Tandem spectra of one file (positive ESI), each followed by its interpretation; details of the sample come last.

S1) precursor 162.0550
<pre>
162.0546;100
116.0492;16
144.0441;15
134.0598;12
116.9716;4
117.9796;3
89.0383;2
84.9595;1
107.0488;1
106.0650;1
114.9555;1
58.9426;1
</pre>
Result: Composition C9H8NO2+; not identified further. May be an in-source fragment. (p = 1.00). Retention time: 3.3 min.
Peak assignments: 162.0546 = C9H8NO2+ (precursor); 144.0441 = C9H6NO+ (H2O lost); 134.0598 = C8H8NO+ (CO lost); 116.0492 = C8H6N+ (CH2O2 lost); 107.0488 = C7H7O+ (C2HNO lost); 106.0650 = C7H8N+ (C2O2 lost); 89.0383 = C7H5+ (C2H3NO2 lost)

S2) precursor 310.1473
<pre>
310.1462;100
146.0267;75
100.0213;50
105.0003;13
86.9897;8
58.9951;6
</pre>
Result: Best formula C16H23NO3S as [M+H]+; not identified further. Retention time: 3.4 min.
Peak assignments: 310.1462 = C16H24NO3S+ (precursor); 146.0267 = C5H8NO2S+; 105.0003 = C3H5O2S+; 100.0213 = C4H6NS+; 86.9897 = C3H3OS+; 58.9951 = C2H3S+

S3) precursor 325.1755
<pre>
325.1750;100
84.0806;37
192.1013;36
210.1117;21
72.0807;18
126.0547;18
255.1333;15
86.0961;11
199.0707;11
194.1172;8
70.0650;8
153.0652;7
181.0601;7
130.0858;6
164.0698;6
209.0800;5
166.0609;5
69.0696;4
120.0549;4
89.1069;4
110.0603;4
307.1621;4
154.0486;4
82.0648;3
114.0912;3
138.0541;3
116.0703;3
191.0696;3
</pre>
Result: Ion formula probably C16H25N2O5+. (p = 0.87). Retention time: 3.4 min.
Peak assignments: 325.1750 = C16H25N2O5+ (precursor); 255.1333 = C12H19N2O4+ (C4H6O lost); 210.1117 = C11H16NO3+; 209.0800 = C11H13O4+; 199.0707 = C8H11N2O4+; 194.1172 = C11H16NO2+; 192.1013 = C11H14NO2+; 191.0696 = C11H11O3+; 181.0601 = C8H9N2O3+; 164.0698 = C9H10NO2+; 154.0486 = C7H8NO3+; 153.0652 = C7H9N2O2+; 138.0541 = C7H8NO2+; 130.0858 = C6H12NO2+; 126.0547 = C6H8NO2+; 116.0703 = C5H10NO2+; 114.0912 = C6H12NO+; 110.0603 = C6H8NO+; 89.1069 = C4H13N2+; 86.0961 = C5H12N+; 84.0806 = C5H10N+; 82.0648 = C5H8N+; 72.0807 = C4H10N+; 70.0650 = C4H8N+; 69.0696 = C5H9+

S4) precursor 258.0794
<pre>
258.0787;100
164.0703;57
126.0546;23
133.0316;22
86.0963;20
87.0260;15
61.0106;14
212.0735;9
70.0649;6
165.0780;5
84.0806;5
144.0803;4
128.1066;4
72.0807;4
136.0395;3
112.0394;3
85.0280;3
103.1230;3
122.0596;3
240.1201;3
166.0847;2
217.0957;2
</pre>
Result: Ion C11H16NO4S+, likely [M+H]+ of C11H15NO4S; structure open. (p = 0.96). Retention time: 3.3 min.
Peak assignments: 258.0787 = C11H16NO4S+ (precursor); 212.0735 = C10H14NO2S+ (CH2O2 lost); 164.0703 = C9H10NO2+ (C2H6O2S lost); 144.0803 = C10H10N+; 136.0395 = C7H6NO2+; 133.0316 = C5H9O2S+; 128.1066 = C7H14NO+; 126.0546 = C6H8NO2+; 122.0596 = C7H8NO+; 112.0394 = C5H6NO2+; 87.0260 = C4H7S+; 86.0963 = C5H12N+; 85.0280 = C4H5O2+; 84.0806 = C5H10N+; 72.0807 = C4H10N+; 70.0649 = C4H8N+; 61.0106 = C2H5S+
Candidates for C11H15NO4S [M+H]+, with the chance of each: CSCCC(C(=O)O)n1ccc(=O)c(O)c1C 0.18; CSCCC(C(=O)O)n1c(C)cc(O)cc1=O 0.07; CSCCC(Nc1cc(O)cc(O)c1)C(=O)O (in silico) 0.04; something else 0.71

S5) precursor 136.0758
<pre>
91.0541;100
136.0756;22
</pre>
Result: Composition C8H10NO+; not identified further. (p = 1.00). Retention time: 3.3 min.
Peak assignments: 136.0756 = C8H10NO+ (precursor); 91.0541 = C7H7+ (CH3NO lost)

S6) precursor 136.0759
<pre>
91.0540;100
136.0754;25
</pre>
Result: Composition C8H10NO+; not identified further. (p = 1.00). Retention time: 3.4 min.
Peak assignments: 136.0754 = C8H10NO+ (precursor); 91.0540 = C7H7+ (CH3NO lost)

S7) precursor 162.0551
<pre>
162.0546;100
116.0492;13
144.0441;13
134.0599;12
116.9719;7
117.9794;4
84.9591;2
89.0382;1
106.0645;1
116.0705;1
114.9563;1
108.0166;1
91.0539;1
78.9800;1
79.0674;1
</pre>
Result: Ion C9H8NO2+, likely [M+H]+ of C9H7NO2; structure open. (p = 0.95). Retention time: 3.4 min.
Peak assignments: 162.0546 = C9H8NO2+ (precursor); 144.0441 = C9H6NO+ (H2O lost); 134.0599 = C8H8NO+ (CO lost); 116.0492 = C8H6N+ (CH2O2 lost); 106.0645 = C7H8N+ (C2O2 lost); 91.0539 = C7H7+ (C2HNO2 lost); 89.0382 = C7H5+ (C2H3NO2 lost)
Candidates for C9H7NO2 [M+H]+, with the chance of each: Quinoline-4,8-diol, Oc1ccnc2c(O)cccc12 0.06; quinoline-2,6-diol, Oc1ccc2nc(O)ccc2c1 0.05; 1,5-isoquinolinediol, O=c1[nH]ccc2c(O)cccc12 0.04; 4,6-Dihydroxyquinoline, O=c1cc[nH]c2ccc(O)cc12 0.04; something else 0.81

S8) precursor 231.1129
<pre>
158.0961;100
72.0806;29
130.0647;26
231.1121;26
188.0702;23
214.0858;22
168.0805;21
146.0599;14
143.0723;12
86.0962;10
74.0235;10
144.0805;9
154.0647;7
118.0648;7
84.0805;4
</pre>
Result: Neutral formula C13H14N2O2 ([M+H]+); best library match Tetrahydroharman-3-carboxylic acid, SMILES CC1NC(C(=O)O)Cc2c1[nH]c1ccccc21. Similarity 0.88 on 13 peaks. Retention time: 3.4 min.
Peak assignments: 231.1121 = C13H15N2O2+ (precursor); 214.0858 = C13H12NO2+ (NH3 lost); 188.0702 = C11H10NO2+ (C2H5N lost); 168.0805 = C12H10N+ (CH5NO2 lost); 158.0961 = C11H12N+ (C2H3NO2 lost); 154.0647 = C11H8N+ (C2H7NO2 lost); 146.0599 = C9H8NO+ (C4H7NO lost); 144.0805 = C10H10N+ (C3H5NO2 lost); 143.0723 = C10H9N+•; 130.0647 = C9H8N+ indolylmethyl (quinolinium); 118.0648 = C8H8N+; 74.0235 = C2H4NO2+

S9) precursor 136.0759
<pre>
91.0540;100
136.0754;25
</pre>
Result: Composition C8H10NO+; not identified further. (p = 1.00). Retention time: 3.3 min.
Peak assignments: 136.0754 = C8H10NO+ (precursor); 91.0540 = C7H7+ (CH3NO lost)

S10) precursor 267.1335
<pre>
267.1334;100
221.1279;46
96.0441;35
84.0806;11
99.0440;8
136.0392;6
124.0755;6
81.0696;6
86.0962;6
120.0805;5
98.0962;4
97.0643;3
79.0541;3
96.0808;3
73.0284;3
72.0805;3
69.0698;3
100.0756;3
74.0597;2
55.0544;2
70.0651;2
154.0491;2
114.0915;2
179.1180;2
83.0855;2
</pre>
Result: Ion C13H19N2O4+, likely [M+H]+ of C13H18N2O4; structure open. (p = 0.75). Retention time: 3.4 min.
Peak assignments: 267.1334 = C13H19N2O4+ (precursor); 221.1279 = C12H17N2O2+ (CH2O2 lost); 179.1180 = C10H15N2O+ (C3H4O3 lost); 154.0491 = C7H8NO3+; 136.0392 = C7H6NO2+; 124.0755 = C7H10NO+; 120.0805 = C8H10N+; 114.0915 = C6H12NO+; 100.0756 = C5H10NO+; 99.0440 = C5H7O2+; 98.0962 = C6H12N+; 97.0643 = C6H9O+; 96.0808 = C6H10N+; 96.0441 = C5H6NO+; 86.0962 = C5H12N+; 84.0806 = C5H10N+; 83.0855 = C6H11+; 81.0696 = C6H9+; 79.0541 = C6H7+; 74.0597 = C3H8NO+; 73.0284 = C3H5O2+; 72.0805 = C4H10N+; 70.0651 = C4H8N+; 69.0698 = C5H9+; 55.0544 = C4H7+

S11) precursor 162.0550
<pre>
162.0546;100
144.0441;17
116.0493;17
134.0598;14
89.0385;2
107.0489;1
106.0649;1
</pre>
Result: Composition C9H8NO2+; not identified further. Class: Quinolines and derivatives. May be an in-source fragment. (p = 1.00). Retention time: 3.3 min.
Peak assignments: 162.0546 = C9H8NO2+ (precursor); 144.0441 = C9H6NO+ (H2O lost); 134.0598 = C8H8NO+ (CO lost); 116.0493 = C8H6N+ (CH2O2 lost); 107.0489 = C7H7O+ (C2HNO lost); 106.0649 = C7H8N+ (C2O2 lost); 89.0385 = C7H5+ (C2H3NO2 lost)

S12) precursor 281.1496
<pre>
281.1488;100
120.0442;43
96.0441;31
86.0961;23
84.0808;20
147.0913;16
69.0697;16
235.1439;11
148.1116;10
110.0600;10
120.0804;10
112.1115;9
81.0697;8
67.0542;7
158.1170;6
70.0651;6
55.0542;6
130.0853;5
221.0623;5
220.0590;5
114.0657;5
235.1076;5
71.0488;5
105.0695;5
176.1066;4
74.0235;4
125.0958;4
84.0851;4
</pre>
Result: Ion formula probably C14H21N2O4+. (p = 0.62). Retention time: 3.5 min.
Peak assignments: 281.1488 = C14H21N2O4+ (precursor); 235.1439 = C13H19N2O2+ (CH2O2 lost); 235.1076 = C12H15N2O3+ (C2H6O lost); 176.1066 = C11H14NO+; 158.1170 = C8H16NO2+; 148.1116 = C10H14N+; 147.0913 = C9H11N2+; 130.0853 = C6H12NO2+; 125.0958 = C8H13O+; 120.0804 = C8H10N+; 120.0442 = C7H6NO+; 112.1115 = C7H14N+; 110.0600 = C6H8NO+; 105.0695 = C8H9+; 96.0441 = C5H6NO+; 86.0961 = C5H12N+; 84.0808 = C5H10N+; 81.0697 = C6H9+; 74.0235 = C2H4NO2+; 71.0488 = C4H7O+; 70.0651 = C4H8N+; 69.0697 = C5H9+; 67.0542 = C5H7+; 55.0542 = C4H7+
Candidates for C14H20N2O4 [M+H]+, with the chance of each: N-(2-hydroxy-4-methoxy-2-methylbutyl)-N'-phenyloxamide, COCCC(C)(O)CNC(=O)C(=O)Nc1ccccc1 0.20; something else 0.80

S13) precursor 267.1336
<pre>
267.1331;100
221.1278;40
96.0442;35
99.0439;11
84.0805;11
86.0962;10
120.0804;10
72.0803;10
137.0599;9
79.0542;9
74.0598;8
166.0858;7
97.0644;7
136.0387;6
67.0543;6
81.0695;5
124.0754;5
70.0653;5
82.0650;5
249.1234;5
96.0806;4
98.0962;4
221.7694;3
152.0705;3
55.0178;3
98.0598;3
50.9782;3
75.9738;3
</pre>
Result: Ion C13H19N2O4+, likely [M+H]+ of C13H18N2O4; structure open. (p = 0.75). Retention time: 3.4 min.
Peak assignments: 267.1331 = C13H19N2O4+ (precursor); 249.1234 = C13H17N2O3+ (H2O lost); 221.1278 = C12H17N2O2+ (CH2O2 lost); 166.0858 = C9H12NO2+; 152.0705 = C8H10NO2+; 137.0599 = C8H9O2+; 136.0387 = C7H6NO2+; 124.0754 = C7H10NO+; 120.0804 = C8H10N+; 99.0439 = C5H7O2+; 98.0962 = C6H12N+; 98.0598 = C5H8NO+; 97.0644 = C6H9O+; 96.0806 = C6H10N+; 96.0442 = C5H6NO+; 86.0962 = C5H12N+; 84.0805 = C5H10N+; 82.0650 = C5H8N+; 81.0695 = C6H9+; 79.0542 = C6H7+; 74.0598 = C3H8NO+; 72.0803 = C4H10N+; 70.0653 = C4H8N+; 67.0543 = C5H7+; 55.0178 = C3H3O+

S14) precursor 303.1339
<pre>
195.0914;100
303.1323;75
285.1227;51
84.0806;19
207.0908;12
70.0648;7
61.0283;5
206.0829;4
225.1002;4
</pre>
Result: Composition C16H19N2O4+; not identified further. (p = 0.94). Retention time: 3.4 min.
Peak assignments: 303.1323 = C16H19N2O4+ (precursor); 285.1227 = C16H17N2O3+ (H2O lost); 207.0908 = C14H11N2+ (C2H8O4 lost); 195.0914 = C13H11N2+; 84.0806 = C5H10N+; 70.0648 = C4H8N+; 61.0283 = C2H5O2+

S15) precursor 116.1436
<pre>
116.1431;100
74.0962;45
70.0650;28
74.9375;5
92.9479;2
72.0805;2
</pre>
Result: Ion C7H18N+, likely [M+H]+ of C7H17N; structure open. (p = 0.96). Retention time: 3.3 min.
Peak assignments: 116.1431 = C7H18N+ (precursor); 74.0962 = C4H12N+ (C3H6 lost); 72.0805 = C4H10N+ (C3H8 lost)
Candidates for C7H17N [M+H]+, with the chance of each: N,N-diethylpropan-2-amine, CCN(CC)C(C)C 0.09; N-methyl-N-propan-2-ylpropan-2-amine, CC(C)N(C)C(C)C 0.08; CCCN(CC)CC 0.06; methanidyl(dipropyl)azanium, [CH2-][NH+](CCC)CCC 0.04; something else 0.73

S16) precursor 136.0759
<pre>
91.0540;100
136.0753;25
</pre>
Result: Composition C8H10NO+; not identified further. (p = 1.00). Retention time: 3.5 min.
Peak assignments: 136.0753 = C8H10NO+ (precursor); 91.0540 = C7H7+ (CH3NO lost)

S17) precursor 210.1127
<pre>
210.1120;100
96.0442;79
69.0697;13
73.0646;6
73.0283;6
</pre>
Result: Ion formula probably C11H16NO3+. (p = 0.58). Retention time: 3.4 min.
Peak assignments: 210.1120 = C11H16NO3+ (precursor); 96.0442 = C5H6NO+; 73.0646 = C4H9O+; 73.0283 = C3H5O2+; 69.0697 = C5H9+

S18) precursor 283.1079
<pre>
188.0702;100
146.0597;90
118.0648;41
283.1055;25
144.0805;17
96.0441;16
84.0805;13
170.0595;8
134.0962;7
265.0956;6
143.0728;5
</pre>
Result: Composition C16H15N2O3+; not identified further. (p = 0.94). Retention time: 3.5 min.
Peak assignments: 283.1055 = C16H15N2O3+ (precursor); 265.0956 = C16H13N2O2+ (H2O lost); 188.0702 = C11H10NO2+ (C5H5NO lost); 170.0595 = C11H8NO+; 146.0597 = C9H8NO+; 144.0805 = C10H10N+; 118.0648 = C8H8N+; 96.0441 = C5H6NO+
Candidates for C16H15N2O3 [M]+, with the chance of each: O=C(O)C(Cc1c[nH]c2ccccc12)[n+]1cccc(O)c1 (in silico) 0.23; something else 0.77

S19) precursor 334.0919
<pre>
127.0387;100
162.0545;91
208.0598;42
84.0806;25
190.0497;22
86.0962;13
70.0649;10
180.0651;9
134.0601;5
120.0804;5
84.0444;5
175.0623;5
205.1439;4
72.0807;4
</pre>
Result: The ion is best explained as C16H16NO7+. Retention time: 3.3 min.
Peak assignments: 208.0598 = C10H10NO4+; 190.0497 = C10H8NO3+; 180.0651 = C9H10NO3+; 162.0545 = C9H8NO2+; 134.0601 = C8H8NO+; 127.0387 = C6H7O3+; 120.0804 = C8H10N+; 84.0806 = C5H10N+; 84.0444 = C4H6NO+; 72.0807 = C4H10N+; 70.0649 = C4H8N+

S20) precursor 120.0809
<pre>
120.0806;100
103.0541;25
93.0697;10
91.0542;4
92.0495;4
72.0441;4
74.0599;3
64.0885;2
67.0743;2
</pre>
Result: Composition C8H10N+; not identified further. (p = 1.00). Retention time: 3.4 min.
Peak assignments: 120.0806 = C8H10N+ (precursor); 103.0541 = C8H7+ (NH3 lost); 93.0697 = C7H9+ (HCN lost); 92.0495 = C6H6N+ (C2H4 lost); 91.0542 = C7H7+ (CH3N lost)

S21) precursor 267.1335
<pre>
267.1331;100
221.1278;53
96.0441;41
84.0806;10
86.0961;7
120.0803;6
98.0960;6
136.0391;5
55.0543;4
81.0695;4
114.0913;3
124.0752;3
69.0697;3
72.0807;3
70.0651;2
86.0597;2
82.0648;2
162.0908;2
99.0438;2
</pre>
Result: Ion C13H19N2O4+, likely [M+H]+ of C13H18N2O4; structure open. (p = 0.76). Retention time: 3.3 min.
Peak assignments: 267.1331 = C13H19N2O4+ (precursor); 221.1278 = C12H17N2O2+ (CH2O2 lost); 162.0908 = C10H12NO+; 136.0391 = C7H6NO2+; 124.0752 = C7H10NO+; 120.0803 = C8H10N+; 114.0913 = C6H12NO+; 99.0438 = C5H7O2+; 98.0960 = C6H12N+; 96.0441 = C5H6NO+; 86.0961 = C5H12N+; 86.0597 = C4H8NO+; 84.0806 = C5H10N+; 82.0648 = C5H8N+; 81.0695 = C6H9+; 72.0807 = C4H10N+; 70.0651 = C4H8N+; 69.0697 = C5H9+; 55.0543 = C4H7+

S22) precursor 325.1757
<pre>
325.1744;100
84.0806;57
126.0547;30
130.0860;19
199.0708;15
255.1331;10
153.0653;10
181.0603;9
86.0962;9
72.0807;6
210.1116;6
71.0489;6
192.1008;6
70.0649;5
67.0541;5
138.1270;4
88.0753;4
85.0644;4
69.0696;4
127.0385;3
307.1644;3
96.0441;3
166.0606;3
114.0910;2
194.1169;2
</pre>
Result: Ion formula probably C16H25N2O5+. (p = 0.87). Retention time: 3.5 min.
Peak assignments: 325.1744 = C16H25N2O5+ (precursor); 307.1644 = C16H23N2O4+ (H2O lost); 255.1331 = C12H19N2O4+ (C4H6O lost); 210.1116 = C11H16NO3+; 199.0708 = C8H11N2O4+; 194.1169 = C11H16NO2+; 192.1008 = C11H14NO2+; 181.0603 = C8H9N2O3+; 153.0653 = C7H9N2O2+; 138.1270 = C9H16N+; 130.0860 = C6H12NO2+; 127.0385 = C6H7O3+; 126.0547 = C6H8NO2+; 114.0910 = C6H12NO+; 96.0441 = C5H6NO+; 88.0753 = C4H10NO+; 86.0962 = C5H12N+; 85.0644 = C5H9O+; 84.0806 = C5H10N+; 72.0807 = C4H10N+; 71.0489 = C4H7O+; 70.0649 = C4H8N+; 69.0696 = C5H9+; 67.0541 = C5H7+

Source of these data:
Organism: Mus musculus
MS platform: Q Exactive
Study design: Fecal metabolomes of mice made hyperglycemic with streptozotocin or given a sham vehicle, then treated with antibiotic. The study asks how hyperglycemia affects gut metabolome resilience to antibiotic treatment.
Strain: C57BL/6J
Method: Q Exactive
Material: feces
Dataset: Hyperglycemic Gut Antibiotic Resilience
MassIVE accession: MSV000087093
